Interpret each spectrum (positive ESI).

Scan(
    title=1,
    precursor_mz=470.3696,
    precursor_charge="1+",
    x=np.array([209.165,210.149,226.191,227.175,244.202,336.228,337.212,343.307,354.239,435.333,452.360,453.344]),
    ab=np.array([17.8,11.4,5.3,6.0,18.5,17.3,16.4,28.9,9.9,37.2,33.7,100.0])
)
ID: C24H48N5O4+; most likely C24H47N5O4 as [M+H]+. No structure assigned. (p = 0.88). Retention 19.4 min.
Peak formulas, by exact mass: 453.344: C24H45N4O4+ (NH3 lost); 452.360: C24H46N5O3+ (H2O lost); 435.333: C24H43N4O3+ (H2O + NH3 lost); 354.239: C18H32N3O4+; 343.307: C18H39N4O2+; 336.228: C20H32O4+•; 244.202: C12H26N3O2+; 227.175: C12H23N2O2+; 226.191: C12H24N3O+; 210.149: C12H20NO2+; 209.165: C12H21N2O+

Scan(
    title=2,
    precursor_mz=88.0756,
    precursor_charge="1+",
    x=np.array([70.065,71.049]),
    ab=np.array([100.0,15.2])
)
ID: C4H10NO+; most likely C4H9NO as [M+H]+. No structure assigned. (p = 0.94). Retention 1.1 min.
Peak formulas, by exact mass: 71.049: C4H7O+ (NH3 lost); 70.065: C4H8N+ (H2O lost)
Ranked candidates for C4H9NO [M+H]+: 3-iminobutan-2-ol, CC(=N)C(C)O: 0.06; 4-iminobutan-2-ol, CC(O)CC=N: 0.06; 4-iminobutan-1-ol, N=CCCCO: 0.05; other: 0.83

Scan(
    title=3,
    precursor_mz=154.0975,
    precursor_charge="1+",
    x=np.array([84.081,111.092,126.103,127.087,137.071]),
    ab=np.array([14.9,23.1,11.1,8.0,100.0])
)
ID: The ion is C7H12N3O+. (p = 1.00). Retention 16.0 min.
Peak formulas, by exact mass: 137.071: C7H9N2O+ (NH3 lost); 127.087: C6H11N2O+ (HCN lost); 126.103: C6H12N3+ (CO lost); 111.092: C6H11N2+ (HNCO lost); 84.081: C5H10N+ (C2H2N2O lost)

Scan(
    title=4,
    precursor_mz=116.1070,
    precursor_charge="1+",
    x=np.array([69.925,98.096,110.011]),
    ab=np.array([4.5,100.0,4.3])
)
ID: The ion is C6H14NO+. (p = 1.00). Retention 3.6 min.
Peak formulas, by exact mass: 98.096: C6H12N+ (H2O lost)

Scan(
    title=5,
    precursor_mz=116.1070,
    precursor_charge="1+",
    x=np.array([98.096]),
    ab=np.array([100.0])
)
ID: The ion is C6H14NO+. (p = 1.00). Retention 10.2 min.
Peak formulas, by exact mass: 98.096: C6H12N+ (H2O lost)

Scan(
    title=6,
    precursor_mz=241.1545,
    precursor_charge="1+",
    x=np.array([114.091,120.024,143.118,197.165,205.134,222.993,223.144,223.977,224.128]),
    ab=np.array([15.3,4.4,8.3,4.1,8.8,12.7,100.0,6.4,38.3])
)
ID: C12H21N2O3+; most likely C12H20N2O3 as [M+H]+. No structure assigned. (p = 0.84). Retention 11.4 min.
Peak formulas, by exact mass: 224.128: C12H18NO3+ (NH3 lost); 223.144: C12H19N2O2+ (H2O lost); 205.134: C12H17N2O+ (2 H2O lost); 197.165: C11H21N2O+ (CO2 lost); 143.118: C7H15N2O+ (C5H6O2 lost); 114.091: C6H12NO+

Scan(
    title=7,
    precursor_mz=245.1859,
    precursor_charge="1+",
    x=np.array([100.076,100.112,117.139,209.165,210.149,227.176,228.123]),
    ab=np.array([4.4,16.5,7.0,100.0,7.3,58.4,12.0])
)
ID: C12H25N2O3+; most likely C12H24N2O3 as [M+H]+. No structure assigned. (p = 0.97). Retention 5.2 min.
Peak formulas, by exact mass: 227.176: C12H23N2O2+ (H2O lost); 210.149: C12H20NO2+ (H2O + NH3 lost); 209.165: C12H21N2O+ (2 H2O lost); 117.139: C6H17N2+; 100.112: C6H14N+; 100.076: C5H10NO+
Ranked candidates for C12H24N2O3 [M+H]+: 6-(6-aminohexylamino)-6-oxohexanoic acid, NCCCCCCNC(=O)CCCCC(=O)O (in silico): 0.14; other: 0.86

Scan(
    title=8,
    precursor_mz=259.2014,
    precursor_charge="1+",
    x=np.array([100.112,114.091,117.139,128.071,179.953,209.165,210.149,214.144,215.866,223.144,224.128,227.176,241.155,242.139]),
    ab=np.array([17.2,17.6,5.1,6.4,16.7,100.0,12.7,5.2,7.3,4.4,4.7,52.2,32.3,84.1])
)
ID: C13H27N2O3+; most likely C13H26N2O3 as [M+H]+. No structure assigned. (p = 0.91). Retention 12.4 min.
Peak formulas, by exact mass: 227.176: C12H23N2O2+ (CH4O lost); 214.144: C11H20NO3+ (C2H7N lost); 210.149: C12H20NO2+ (CH7NO lost); 209.165: C12H21N2O+ (CH6O2 lost); 128.071: C6H10NO2+; 117.139: C6H17N2+; 114.091: C6H12NO+; 100.112: C6H14N+
Ranked candidates for C13H26N2O3 [M+H]+: methyl 6-(6-aminohexylamino)-6-oxohexanoate, COC(=O)CCCCC(=O)NCCCCCCN: 0.47; 7-(6-aminohexylamino)-7-oxoheptanoic acid, NCCCCCCNC(=O)CCCCCC(=O)O: 0.09; other: 0.44

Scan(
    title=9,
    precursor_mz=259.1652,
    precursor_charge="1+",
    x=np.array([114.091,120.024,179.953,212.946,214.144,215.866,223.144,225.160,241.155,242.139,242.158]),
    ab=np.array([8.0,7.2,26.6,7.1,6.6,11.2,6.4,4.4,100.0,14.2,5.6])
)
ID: C12H23N2O4+; most likely C12H22N2O4 as [M+H]+. No structure assigned. (p = 0.87). Retention 11.5 min.
Peak formulas, by exact mass: 242.139: C12H20NO4+ (NH3 lost); 241.155: C12H21N2O3+ (H2O lost); 223.144: C12H19N2O2+ (2 H2O lost); 214.144: C11H20NO3+ (CH3NO lost); 114.091: C6H12NO+

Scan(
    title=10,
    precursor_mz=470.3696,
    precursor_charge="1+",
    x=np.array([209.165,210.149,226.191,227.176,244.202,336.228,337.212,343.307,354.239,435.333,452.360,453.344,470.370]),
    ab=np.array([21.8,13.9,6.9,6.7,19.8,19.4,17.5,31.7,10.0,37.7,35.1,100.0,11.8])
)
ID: C24H48N5O4+; most likely C24H47N5O4 as [M+H]+. No structure assigned. (p = 0.88). Retention 18.4 min.
Peak formulas, by exact mass: 470.370: C24H48N5O4+ (precursor); 453.344: C24H45N4O4+ (NH3 lost); 452.360: C24H46N5O3+ (H2O lost); 435.333: C24H43N4O3+ (H2O + NH3 lost); 354.239: C18H32N3O4+; 343.307: C18H39N4O2+; 336.228: C20H32O4+•; 244.202: C12H26N3O2+; 227.176: C12H23N2O2+; 226.191: C12H24N3O+; 210.149: C12H20NO2+; 209.165: C12H21N2O+

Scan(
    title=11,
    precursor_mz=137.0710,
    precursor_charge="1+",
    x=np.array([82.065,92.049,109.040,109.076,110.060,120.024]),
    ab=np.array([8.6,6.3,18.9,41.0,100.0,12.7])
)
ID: The ion is C7H9N2O+. (p = 1.00). Retention 16.7 min.
Peak formulas, by exact mass: 110.060: C6H8NO+ (HCN lost); 109.076: C6H9N2+ (CO lost); 109.040: C5H5N2O+ (C2H4 lost); 92.049: C6H6N+ (CH3NO lost); 82.065: C5H8N+ (C2HNO lost)

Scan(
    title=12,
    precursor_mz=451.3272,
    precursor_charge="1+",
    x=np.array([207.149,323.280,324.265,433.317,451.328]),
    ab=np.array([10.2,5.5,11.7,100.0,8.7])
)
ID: C24H43N4O4+; most likely C24H42N4O4 as [M+H]+. No structure assigned. (p = 0.90). Retention 15.2 min.
Peak formulas, by exact mass: 451.328: C24H43N4O4+ (precursor); 433.317: C24H41N4O3+ (H2O lost); 324.265: C18H34N3O2+; 323.280: C18H35N4O+; 207.149: C12H19N2O+
Ranked candidates for C24H42N4O4 [M+H]+: O=C1CCCCC(=O)NCCCCCCNC(=O)CCCCC(=O)NCCCCC=CN1 (in silico): 0.17; other: 0.83

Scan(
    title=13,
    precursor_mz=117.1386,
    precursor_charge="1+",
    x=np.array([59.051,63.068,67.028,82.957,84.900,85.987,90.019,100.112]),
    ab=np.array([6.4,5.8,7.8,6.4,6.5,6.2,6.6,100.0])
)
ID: C6H17N2+; most likely C6H16N2 as [M+H]+. No structure assigned. (p = 0.99). Retention 2.3 min.
Peak formulas, by exact mass: 100.112: C6H14N+ (NH3 lost)
Ranked candidates for C6H16N2 [M+H]+: 1,6-Hexanediamine, NCCCCCCN: 0.47; 2-propan-2-ylpropane-1,3-diamine, CC(C)C(CN)CN: 0.10; N',N'-diethylethane-1,2-diamine, CCN(CC)CCN: 0.06; other: 0.37

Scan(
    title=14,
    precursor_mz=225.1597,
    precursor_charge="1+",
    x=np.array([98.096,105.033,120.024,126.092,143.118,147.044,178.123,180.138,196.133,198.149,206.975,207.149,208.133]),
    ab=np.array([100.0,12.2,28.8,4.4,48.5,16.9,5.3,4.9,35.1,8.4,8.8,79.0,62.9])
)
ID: The ion is C12H21N2O2+. (p = 0.99). Retention 10.8 min.
Peak formulas, by exact mass: 208.133: C12H18NO2+ (NH3 lost); 207.149: C12H19N2O+ (H2O lost); 198.149: C11H20NO2+ (HCN lost); 196.133: C11H18NO2+ (CH3N lost); 180.138: C11H18NO+ (CH3NO lost); 178.123: C11H16NO+ (CH5NO lost); 143.118: C7H15N2O+ (C5H6O lost); 126.092: C7H12NO+ (C5H9NO lost); 105.033: C7H5O+; 98.096: C6H12N+

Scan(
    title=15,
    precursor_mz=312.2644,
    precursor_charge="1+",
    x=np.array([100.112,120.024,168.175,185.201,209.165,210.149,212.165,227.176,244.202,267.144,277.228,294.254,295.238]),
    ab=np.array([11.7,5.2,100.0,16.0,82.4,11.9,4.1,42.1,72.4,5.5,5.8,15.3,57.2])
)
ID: C17H34N3O2+; most likely C17H33N3O2 as [M+H]+. No structure assigned. (p = 0.88). Retention 14.3 min.
Peak formulas, by exact mass: 295.238: C17H31N2O2+ (NH3 lost); 294.254: C17H32N3O+ (H2O lost); 277.228: C17H29N2O+ (H2O + NH3 lost); 244.202: C12H26N3O2+ (C5H8 lost); 227.176: C12H23N2O2+ (C5H11N lost); 212.165: C12H22NO2+; 210.149: C12H20NO2+; 209.165: C12H21N2O+; 185.201: C11H25N2+; 168.175: C11H22N+; 100.112: C6H14N+

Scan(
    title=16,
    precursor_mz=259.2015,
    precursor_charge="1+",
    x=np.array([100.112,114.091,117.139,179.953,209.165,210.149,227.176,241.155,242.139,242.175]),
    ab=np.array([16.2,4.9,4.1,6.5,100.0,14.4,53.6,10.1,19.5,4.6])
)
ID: C13H27N2O3+; most likely C13H26N2O3 as [M+H]+. No structure assigned. (p = 0.95). Retention 14.2 min.
Peak formulas, by exact mass: 242.175: C13H24NO3+ (NH3 lost); 227.176: C12H23N2O2+ (CH4O lost); 210.149: C12H20NO2+ (CH7NO lost); 209.165: C12H21N2O+ (CH6O2 lost); 117.139: C6H17N2+; 114.091: C6H12NO+; 100.112: C6H14N+
Ranked candidates for C13H26N2O3 [M+H]+: methyl 6-(6-aminohexylamino)-6-oxohexanoate, COC(=O)CCCCC(=O)NCCCCCCN: 0.47; 7-(6-aminohexylamino)-7-oxoheptanoic acid, NCCCCCCNC(=O)CCCCCC(=O)O: 0.09; other: 0.44

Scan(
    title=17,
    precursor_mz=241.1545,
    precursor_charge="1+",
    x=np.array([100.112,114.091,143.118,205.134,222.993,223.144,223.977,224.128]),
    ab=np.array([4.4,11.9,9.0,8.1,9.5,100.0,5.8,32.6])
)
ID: The ion is C12H21N2O3+. Possibly formed in the source. (p = 0.92). Retention 12.5 min.
Peak formulas, by exact mass: 224.128: C12H18NO3+ (NH3 lost); 223.144: C12H19N2O2+ (H2O lost); 205.134: C12H17N2O+ (2 H2O lost); 143.118: C7H15N2O+ (C5H6O2 lost); 114.091: C6H12NO+; 100.112: C6H14N+

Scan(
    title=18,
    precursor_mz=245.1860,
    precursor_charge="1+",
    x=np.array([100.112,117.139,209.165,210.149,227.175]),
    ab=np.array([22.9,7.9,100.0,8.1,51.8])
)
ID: C12H25N2O3+; most likely C12H24N2O3 as [M+H]+. No structure assigned. (p = 0.97). Retention 7.7 min.
Peak formulas, by exact mass: 227.175: C12H23N2O2+ (H2O lost); 210.149: C12H20NO2+ (H2O + NH3 lost); 209.165: C12H21N2O+ (2 H2O lost); 117.139: C6H17N2+; 100.112: C6H14N+
Ranked candidates for C12H24N2O3 [M+H]+: 6-(6-aminohexylamino)-6-oxohexanoic acid, NCCCCCCNC(=O)CCCCC(=O)O (in silico): 0.14; other: 0.86

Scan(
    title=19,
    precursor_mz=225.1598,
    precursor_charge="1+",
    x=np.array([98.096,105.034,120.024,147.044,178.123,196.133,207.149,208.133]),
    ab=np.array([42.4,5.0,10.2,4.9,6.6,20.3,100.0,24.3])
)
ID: C12H21N2O2+; most likely C12H20N2O2 as [M+H]+. No structure assigned. (p = 0.92). Retention 9.6 min.
Peak formulas, by exact mass: 208.133: C12H18NO2+ (NH3 lost); 207.149: C12H19N2O+ (H2O lost); 196.133: C11H18NO2+ (CH3N lost); 178.123: C11H16NO+ (CH5NO lost); 105.034: C7H5O+; 98.096: C6H12N+

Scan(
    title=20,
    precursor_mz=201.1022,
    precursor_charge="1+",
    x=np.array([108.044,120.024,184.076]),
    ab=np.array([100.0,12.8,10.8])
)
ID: [M+H]+ of C12H12N2O: 4,4`-Oxydianiline, Nc1ccc(Oc2ccc(N)cc2)cc1. (p = 0.94). Retention 12.0 min.
Peak formulas, by exact mass: 184.076: C12H10NO+ (NH3 lost); 108.044: C6H6NO+ (C6H7N lost)
Ranked candidates for C12H12N2O [M+H]+: 4,4`-Oxydianiline, Nc1ccc(Oc2ccc(N)cc2)cc1: 0.94; other: 0.06

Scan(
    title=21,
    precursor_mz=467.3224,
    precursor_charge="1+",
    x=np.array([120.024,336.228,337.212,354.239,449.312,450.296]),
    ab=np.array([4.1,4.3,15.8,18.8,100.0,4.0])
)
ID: The ion is C24H43N4O5+. (p = 0.99). Retention 1.9 min.
Peak formulas, by exact mass: 450.296: C24H40N3O5+ (NH3 lost); 449.312: C24H41N4O4+ (H2O lost); 354.239: C18H32N3O4+; 337.212: C18H29N2O4+; 336.228: C18H30N3O3+

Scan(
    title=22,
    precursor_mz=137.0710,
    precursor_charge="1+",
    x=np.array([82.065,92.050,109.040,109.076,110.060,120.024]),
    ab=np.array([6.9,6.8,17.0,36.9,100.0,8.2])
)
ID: The ion is C7H9N2O+. (p = 1.00). Retention 15.6 min.
Peak formulas, by exact mass: 110.060: C6H8NO+ (HCN lost); 109.076: C6H9N2+ (CO lost); 109.040: C5H5N2O+ (C2H4 lost); 92.050: C6H6N+ (CH3NO lost); 82.065: C5H8N+ (C2HNO lost)

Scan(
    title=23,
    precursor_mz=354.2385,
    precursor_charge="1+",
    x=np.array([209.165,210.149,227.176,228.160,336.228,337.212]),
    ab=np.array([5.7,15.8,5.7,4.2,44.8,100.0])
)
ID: The ion is C18H32N3O4+. (p = 1.00). Retention 16.0 min.
Peak formulas, by exact mass: 337.212: C18H29N2O4+ (NH3 lost); 336.228: C18H30N3O3+ (H2O lost); 228.160: C12H22NO3+; 227.176: C12H23N2O2+; 210.149: C12H20NO2+; 209.165: C12H21N2O+

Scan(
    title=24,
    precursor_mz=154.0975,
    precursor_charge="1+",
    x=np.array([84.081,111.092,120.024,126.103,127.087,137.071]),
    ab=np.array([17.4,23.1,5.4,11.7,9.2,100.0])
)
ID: The ion is C7H12N3O+. (p = 1.00). Retention 14.9 min.
Peak formulas, by exact mass: 137.071: C7H9N2O+ (NH3 lost); 127.087: C6H11N2O+ (HCN lost); 126.103: C6H12N3+ (CO lost); 111.092: C6H11N2+ (HNCO lost); 84.081: C5H10N+ (C2H2N2O lost)

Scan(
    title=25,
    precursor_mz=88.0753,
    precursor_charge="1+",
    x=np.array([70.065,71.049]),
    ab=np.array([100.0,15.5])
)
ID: C4H10NO+; most likely C4H9NO as [M+H]+. No structure assigned. (p = 0.94). Retention 3.3 min.
Peak formulas, by exact mass: 71.049: C4H7O+ (NH3 lost); 70.065: C4H8N+ (H2O lost)
Ranked candidates for C4H9NO [M+H]+: 3-aminobut-3-en-2-ol, C=C(N)C(C)O: 0.16; 2-methylazetidin-2-ol, CC1(O)CCN1: 0.14; 3-methylazetidin-2-ol, CC1CNC1O: 0.05; other: 0.65

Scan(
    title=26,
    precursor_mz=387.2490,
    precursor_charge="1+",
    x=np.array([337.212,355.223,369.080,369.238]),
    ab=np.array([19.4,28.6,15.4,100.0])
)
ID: C19H35N2O6+; most likely C19H34N2O6 as [M+H]+. No structure assigned. (p = 0.98). Retention 1.0 min.
Peak formulas, by exact mass: 369.238: C19H33N2O5+ (H2O lost); 355.223: C18H31N2O5+ (CH4O lost); 337.212: C18H29N2O4+ (CH6O2 lost)
Ranked candidates for C19H34N2O6 [M+H]+: COC(=O)CCCCC(=O)NCCCCCCNC(=O)CCCCC(=O)O (in silico): 0.14; other: 0.86

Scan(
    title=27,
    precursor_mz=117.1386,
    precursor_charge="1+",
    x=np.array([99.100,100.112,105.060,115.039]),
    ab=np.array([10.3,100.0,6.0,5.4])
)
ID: C6H17N2+; most likely C6H16N2 as [M+H]+. No structure assigned. Likely class: Organonitrogen compounds. (p = 0.99). Retention 1.2 min.
Peak formulas, by exact mass: 100.112: C6H14N+ (NH3 lost)
Ranked candidates for C6H16N2 [M+H]+: 1,6-Hexanediamine, NCCCCCCN: 0.32; 2-ethylbutane-1,3-diamine, CCC(CN)C(C)N: 0.04; N',N'-diethylethane-1,2-diamine, CCN(CC)CCN: 0.04; other: 0.60

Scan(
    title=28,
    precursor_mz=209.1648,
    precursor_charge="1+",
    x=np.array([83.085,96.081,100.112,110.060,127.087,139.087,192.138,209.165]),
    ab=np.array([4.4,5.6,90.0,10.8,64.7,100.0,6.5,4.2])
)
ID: C12H21N2O+; most likely C12H20N2O as [M+H]+. No structure assigned. (p = 0.92). Retention 1.7 min.
Peak formulas, by exact mass: 209.165: C12H21N2O+ (precursor); 192.138: C12H18NO+ (NH3 lost); 139.087: C7H11N2O+ (C5H10 lost); 127.087: C6H11N2O+ (C6H10 lost); 110.060: C6H8NO+ (C6H13N lost); 100.112: C6H14N+; 96.081: C6H10N+; 83.085: C6H11+

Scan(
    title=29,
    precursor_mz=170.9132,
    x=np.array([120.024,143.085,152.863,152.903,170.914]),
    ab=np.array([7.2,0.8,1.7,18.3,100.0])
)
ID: Not annotated. Retention 8.0 min.

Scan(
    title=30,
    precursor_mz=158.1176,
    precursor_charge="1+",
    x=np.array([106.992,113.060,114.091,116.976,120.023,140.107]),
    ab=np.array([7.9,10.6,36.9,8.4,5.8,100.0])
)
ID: C8H16NO2+; most likely C8H15NO2 as [M+H]+. No structure assigned. (p = 0.89). Retention 3.8 min.
Peak formulas, by exact mass: 140.107: C8H14NO+ (H2O lost); 114.091: C6H12NO+ (C2H4O lost); 113.060: C6H9O2+ (C2H7N lost)

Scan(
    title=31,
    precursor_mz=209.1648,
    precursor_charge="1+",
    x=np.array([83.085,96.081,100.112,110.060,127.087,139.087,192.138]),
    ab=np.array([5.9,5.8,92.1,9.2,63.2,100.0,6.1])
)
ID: C12H21N2O+; most likely C12H20N2O as [M+H]+. No structure assigned. (p = 0.92). Retention 0.7 min.
Peak formulas, by exact mass: 192.138: C12H18NO+ (NH3 lost); 139.087: C7H11N2O+ (C5H10 lost); 127.087: C6H11N2O+ (C6H10 lost); 110.060: C6H8NO+ (C6H13N lost); 100.112: C6H14N+; 96.081: C6H10N+; 83.085: C6H11+

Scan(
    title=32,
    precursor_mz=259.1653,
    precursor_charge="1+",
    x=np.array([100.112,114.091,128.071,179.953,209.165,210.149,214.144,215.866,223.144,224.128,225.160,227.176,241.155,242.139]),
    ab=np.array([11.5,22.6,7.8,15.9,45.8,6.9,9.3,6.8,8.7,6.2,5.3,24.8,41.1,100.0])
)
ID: C12H23N2O4+; most likely C12H22N2O4 as [M+H]+. No structure assigned. (p = 0.87). Retention 12.5 min.
Peak formulas, by exact mass: 242.139: C12H20NO4+ (NH3 lost); 241.155: C12H21N2O3+ (H2O lost); 224.128: C12H18NO3+ (H2O + NH3 lost); 223.144: C12H19N2O2+ (2 H2O lost); 214.144: C11H20NO3+ (CH3NO lost); 128.071: C6H10NO2+; 114.091: C6H12NO+; 100.112: C6H14N+

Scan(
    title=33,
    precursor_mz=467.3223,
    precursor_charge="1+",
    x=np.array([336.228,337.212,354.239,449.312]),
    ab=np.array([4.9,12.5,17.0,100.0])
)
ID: The ion is C24H43N4O5+. (p = 0.99). Retention 3.9 min.
Peak formulas, by exact mass: 449.312: C24H41N4O4+ (H2O lost); 354.239: C18H32N3O4+; 337.212: C18H29N2O4+; 336.228: C18H30N3O3+

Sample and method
Source given for the study: environmental samples
Acquired on: LTQ Orbitrap Velos Pro
Material: stream water
Time: day 7
Setting: East Elk stream
Treatment: DBNPA biocide
Health: hydraulic fracturing unimpacted
Microcosm type: biotic
Study: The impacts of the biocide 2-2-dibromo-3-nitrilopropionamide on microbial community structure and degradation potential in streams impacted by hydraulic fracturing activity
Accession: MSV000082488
